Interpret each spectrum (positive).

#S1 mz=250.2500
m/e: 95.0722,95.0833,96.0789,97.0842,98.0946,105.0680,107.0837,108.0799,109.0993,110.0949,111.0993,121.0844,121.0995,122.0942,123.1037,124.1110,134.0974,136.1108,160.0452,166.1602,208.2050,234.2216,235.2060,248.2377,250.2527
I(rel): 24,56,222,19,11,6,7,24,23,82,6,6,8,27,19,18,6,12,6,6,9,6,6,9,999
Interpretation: Ion formula C17H32N+; adduct and structure open. RT 9.1 min.
Peak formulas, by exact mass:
- 95.0833: C7H11+
- 96.0789: C6H10N+
- 98.0946: C6H12N+
- 108.0799: C7H10N+
- 109.0993: C8H13+
- 110.0949: C7H12N+
- 122.0942: C8H12N+
- 124.1110: C8H14N+
- 136.1108: C9H14N+
- 250.2527: C17H32N+ precursor

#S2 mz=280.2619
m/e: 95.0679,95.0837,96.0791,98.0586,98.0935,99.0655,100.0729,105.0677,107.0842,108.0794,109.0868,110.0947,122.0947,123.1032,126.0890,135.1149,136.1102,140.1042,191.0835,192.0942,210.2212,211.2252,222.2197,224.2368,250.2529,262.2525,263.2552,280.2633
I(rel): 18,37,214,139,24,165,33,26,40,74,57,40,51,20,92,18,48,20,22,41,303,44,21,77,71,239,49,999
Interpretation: Ion formula C18H34NO+; adduct and structure open. RT 9.1 min.
Peak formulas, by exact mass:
- 95.0837: C7H11+
- 96.0791: C6H10N+
- 98.0586: C5H8NO+
- 105.0677: C8H9+
- 107.0842: C8H11+
- 108.0794: C7H10N+
- 110.0947: C7H12N+
- 122.0947: C8H12N+
- 126.0890: C7H12NO+
- 135.1149: C10H15+
- 136.1102: C9H14N+
- 140.1042: C8H14NO+
- 210.2212: C14H28N+
- 222.2197: C15H28N+
- 224.2368: C15H30N+
- 250.2529: C17H32N+
- 262.2525: C18H32N+
- 280.2633: C18H34NO+ precursor

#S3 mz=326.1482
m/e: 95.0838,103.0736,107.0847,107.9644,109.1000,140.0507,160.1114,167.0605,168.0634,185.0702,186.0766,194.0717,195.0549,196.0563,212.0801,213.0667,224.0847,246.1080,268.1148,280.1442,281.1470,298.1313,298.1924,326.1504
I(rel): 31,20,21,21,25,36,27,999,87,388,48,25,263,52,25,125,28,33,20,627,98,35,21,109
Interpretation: Ion C18H20N3O3+, likely [M+H]+ of C18H19N3O3; structure open. RT 8.9 min.
Ranked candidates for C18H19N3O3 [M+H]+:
- CCC(C)C(NC(=O)c1cc2c(cn1)[nH]c1ccccc12)C(=O)O: 0.12
- CCC(C)C(NC(=O)c1nccc2c1[nH]c1ccccc12)C(=O)O (in silico): 0.09
- CC(C)CC(NC(=O)c1cc2c(cn1)[nH]c1ccccc12)C(=O)O: 0.05
- none of these: 0.74
Peak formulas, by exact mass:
- 167.0605: C11H7N2+
- 185.0702: C11H9N2O+
- 195.0549: C12H7N2O+
- 213.0667: C17H9+
- 280.1442: C17H18N3O+
- 326.1504: C18H20N3O3+ precursor

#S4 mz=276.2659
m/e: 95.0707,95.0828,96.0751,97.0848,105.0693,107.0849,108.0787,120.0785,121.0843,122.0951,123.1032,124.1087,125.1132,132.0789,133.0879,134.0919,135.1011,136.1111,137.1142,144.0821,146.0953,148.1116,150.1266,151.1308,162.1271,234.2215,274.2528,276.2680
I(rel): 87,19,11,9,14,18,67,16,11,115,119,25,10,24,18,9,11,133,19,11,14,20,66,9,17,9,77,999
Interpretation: Ion formula C19H34N+; adduct and structure open. RT 9.5 min.
Peak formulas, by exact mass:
- 95.0828: C7H11+
- 105.0693: C8H9+
- 107.0849: C8H11+
- 108.0787: C7H10N+
- 120.0785: C8H10N+
- 122.0951: C8H12N+
- 136.1111: C9H14N+
- 148.1116: C10H14N+
- 150.1266: C10H16N+
- 162.1271: C11H16N+
- 234.2215: C16H28N+
- 276.2680: C19H34N+ precursor

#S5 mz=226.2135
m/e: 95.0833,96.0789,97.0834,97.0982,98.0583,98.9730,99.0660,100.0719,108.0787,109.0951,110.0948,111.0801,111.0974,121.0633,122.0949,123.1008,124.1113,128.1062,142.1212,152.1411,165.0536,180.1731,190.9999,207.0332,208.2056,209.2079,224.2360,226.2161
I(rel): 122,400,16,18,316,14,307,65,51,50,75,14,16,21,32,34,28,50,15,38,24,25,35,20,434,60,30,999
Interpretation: Precursor ion composition C14H28NO+; no structure assigned. RT 7.5 min.
Peak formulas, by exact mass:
- 95.0833: C7H11+
- 96.0789: C6H10N+
- 98.0583: C5H8NO+
- 108.0787: C7H10N+
- 110.0948: C7H12N+
- 122.0949: C8H12N+
- 124.1113: C8H14N+
- 128.1062: C7H14NO+
- 152.1411: C10H18N+
- 180.1731: C12H22N+
- 208.2056: C14H26N+
- 226.2161: C14H28NO+ precursor

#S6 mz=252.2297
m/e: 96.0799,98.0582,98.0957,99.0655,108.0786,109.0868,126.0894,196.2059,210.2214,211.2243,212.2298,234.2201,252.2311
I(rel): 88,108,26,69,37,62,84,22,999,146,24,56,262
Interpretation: Ion formula probably C16H30NO+. RT 8.0 min.
Peak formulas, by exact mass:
- 96.0799: C6H10N+
- 98.0582: C5H8NO+
- 126.0894: C7H12NO+
- 210.2214: C14H28N+
- 234.2201: C16H28N+
- 252.2311: C16H30NO+ precursor

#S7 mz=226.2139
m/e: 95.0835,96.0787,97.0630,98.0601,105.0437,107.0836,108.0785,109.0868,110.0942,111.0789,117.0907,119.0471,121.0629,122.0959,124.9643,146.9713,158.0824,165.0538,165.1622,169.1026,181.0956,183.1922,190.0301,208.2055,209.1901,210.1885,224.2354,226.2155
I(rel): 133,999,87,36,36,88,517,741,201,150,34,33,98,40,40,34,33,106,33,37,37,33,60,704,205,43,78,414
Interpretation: Ion formula probably C14H28NO+. RT 7.0 min.
Peak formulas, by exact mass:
- 95.0835: C7H11+
- 96.0787: C6H10N+
- 97.0630: C6H9O+
- 107.0836: C8H11+
- 108.0785: C7H10N+
- 110.0942: C7H12N+
- 111.0789: C7H11O+
- 122.0959: C8H12N+
- 208.2055: C14H26N+
- 209.1901: C14H25O+
- 226.2155: C14H28NO+ precursor

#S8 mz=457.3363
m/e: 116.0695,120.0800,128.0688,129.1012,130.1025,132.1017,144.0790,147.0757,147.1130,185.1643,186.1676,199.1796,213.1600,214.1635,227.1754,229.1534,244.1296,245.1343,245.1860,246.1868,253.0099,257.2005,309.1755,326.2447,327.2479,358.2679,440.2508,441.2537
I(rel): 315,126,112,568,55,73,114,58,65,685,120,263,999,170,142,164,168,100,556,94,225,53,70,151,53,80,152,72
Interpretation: Ion C23H45N4O5+, likely [M+H]+ of C23H44N4O5; structure open. RT 6.9 min.
Peak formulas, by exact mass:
- 116.0695: C5H10NO2+
- 120.0800: C8H10N+
- 128.0688: C6H10NO2+
- 129.1012: C6H13N2O+
- 132.1017: C6H14NO2+
- 144.0790: C10H10N+
- 147.0757: C5H11N2O3+
- 147.1130: C6H15N2O2+
- 185.1643: C10H21N2O+
- 199.1796: C11H23N2O+
- 229.1534: C11H21N2O3+
- 245.1343: C12H21O5+
- 326.2447: C22H32NO+
- 358.2679: C18H36N3O4+

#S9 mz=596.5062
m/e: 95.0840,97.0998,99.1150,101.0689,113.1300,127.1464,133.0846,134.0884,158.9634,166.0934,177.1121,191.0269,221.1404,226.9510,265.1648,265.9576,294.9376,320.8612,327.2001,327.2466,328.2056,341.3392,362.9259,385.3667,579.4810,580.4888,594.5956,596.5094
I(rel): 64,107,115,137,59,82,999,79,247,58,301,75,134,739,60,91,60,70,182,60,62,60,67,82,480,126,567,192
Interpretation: Ion C32H70NO8+, likely [M+NH4]+ of C32H66O8; structure open. RT 14.7 min.
Ranked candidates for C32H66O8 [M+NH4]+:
- CCCCCCCCCCCCCCCCCCOCCOCCOCCOCCOCCOCCOCCO: 0.40
- none of these: 0.60
Peak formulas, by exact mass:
- 95.0840: C7H11+
- 97.0998: C7H13+
- 99.1150: C7H15+
- 113.1300: C8H17+
- 127.1464: C9H19+
- 327.2001: C14H31O8+
- 327.2466: C19H35O4+
- 579.4810: C32H67O8+
- 596.5094: C32H70NO8+ precursor

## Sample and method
Source: Xenorhabdus
Acquired on: impact
Preparation in this study: Bacterial culture extracts analysed by UPLC-HRMS on a Bruker impact QTOF instrument.
Data set: Xenorhabdus Photorhabdus GoetheUni
Keywords: Xenorhabdus, Photorhabus
